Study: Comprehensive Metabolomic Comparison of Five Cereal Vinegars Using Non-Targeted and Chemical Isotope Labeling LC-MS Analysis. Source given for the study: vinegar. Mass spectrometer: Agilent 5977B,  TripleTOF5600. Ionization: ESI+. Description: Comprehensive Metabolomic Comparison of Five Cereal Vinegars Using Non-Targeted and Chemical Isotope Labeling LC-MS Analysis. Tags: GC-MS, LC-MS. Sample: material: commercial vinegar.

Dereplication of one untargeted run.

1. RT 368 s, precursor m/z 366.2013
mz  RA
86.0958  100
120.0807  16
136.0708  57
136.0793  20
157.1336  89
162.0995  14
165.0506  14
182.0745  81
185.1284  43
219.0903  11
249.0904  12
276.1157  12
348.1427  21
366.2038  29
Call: Likely formula C18H27N3O5 ([M+H]+, ion C18H28N3O5+). Class: Polypeptides.
Peaks:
86.0958 = C5H12N+
120.0807 = C8H10N+
136.0708 = C3H10N3O3+
157.1336 = C8H17N2O+
165.0506 = C4H9N2O5+
185.1284 = C9H17N2O2+
219.0903 = C15H11N2+
366.2038 = C18H28N3O5+ (precursor)
Structure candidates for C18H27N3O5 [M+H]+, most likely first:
Ile-Ala-Tyr, CCC(C)C(N)C(=O)NC(C)C(=O)NC(Cc1ccc(O)cc1)C(=O)O, p=0.30
Leu-Ala-Tyr, CC(C)CC(N)C(=O)NC(C)C(=O)NC(Cc1ccc(O)cc1)C(=O)O, p=0.18
Ala-Leu-Tyr, CC(C)CC(NC(=O)C(C)N)C(=O)NC(Cc1ccc(O)cc1)C(=O)O, p=0.14
Ala-Ile-Tyr, CCC(C)C(NC(=O)C(C)N)C(=O)NC(Cc1ccc(O)cc1)C(=O)O, p=0.08
other, p=0.30

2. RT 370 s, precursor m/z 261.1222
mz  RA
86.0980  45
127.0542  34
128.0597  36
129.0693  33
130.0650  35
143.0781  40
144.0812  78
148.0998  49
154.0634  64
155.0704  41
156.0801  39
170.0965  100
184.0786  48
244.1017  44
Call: Likely formula C14H16N2O3 ([M+H]+, ion C14H17N2O3+).
Peaks:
127.0542 = C10H7+
129.0693 = C10H9+
130.0650 = C9H8N+
144.0812 = C10H10N+
148.0998 = C9H12N2+•
154.0634 = C8H10O3+•
155.0704 = C8H11O3+
156.0801 = C11H10N+
170.0965 = C12H12N+ (loss of C2H5NO3)

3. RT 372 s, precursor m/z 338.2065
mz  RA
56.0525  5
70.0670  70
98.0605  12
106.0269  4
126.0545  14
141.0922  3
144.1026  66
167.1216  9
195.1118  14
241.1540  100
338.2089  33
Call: Likely formula C17H27N3O4 ([M+H]+, ion C17H28N3O4+).
Peaks:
98.0605 = C5H8NO+
126.0545 = C6H8NO2+
144.1026 = C7H14NO2+
195.1118 = C10H15N2O2+
241.1540 = C12H21N2O3+ (loss of C5H7NO)
338.2089 = C17H28N3O4+ (precursor)
Structure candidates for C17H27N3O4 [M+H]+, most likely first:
CCOC(=O)C1CCCN1C(=O)C1CCCN1C(=O)C1CCCN1 (in silico), p=0.14
other, p=0.86

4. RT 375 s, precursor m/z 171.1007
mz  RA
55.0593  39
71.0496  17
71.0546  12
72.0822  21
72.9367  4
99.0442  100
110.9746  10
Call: Composition C9H15O3+; not identified further.
Peaks:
71.0496 = C4H7O+
99.0442 = C5H7O2+ (loss of C4H8O)

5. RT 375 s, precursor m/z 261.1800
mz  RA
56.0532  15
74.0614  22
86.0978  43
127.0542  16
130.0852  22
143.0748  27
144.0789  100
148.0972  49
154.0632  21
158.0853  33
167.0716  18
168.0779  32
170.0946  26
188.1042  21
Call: Likely formula C12H24N2O4 ([M+H]+, ion C12H25N2O4+). Class: Carboxylic acids and derivatives.
Peaks:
127.0542 = C10H7+
130.0852 = C6H12NO2+
148.0972 = C6H14NO3+
168.0779 = C9H12O3+•
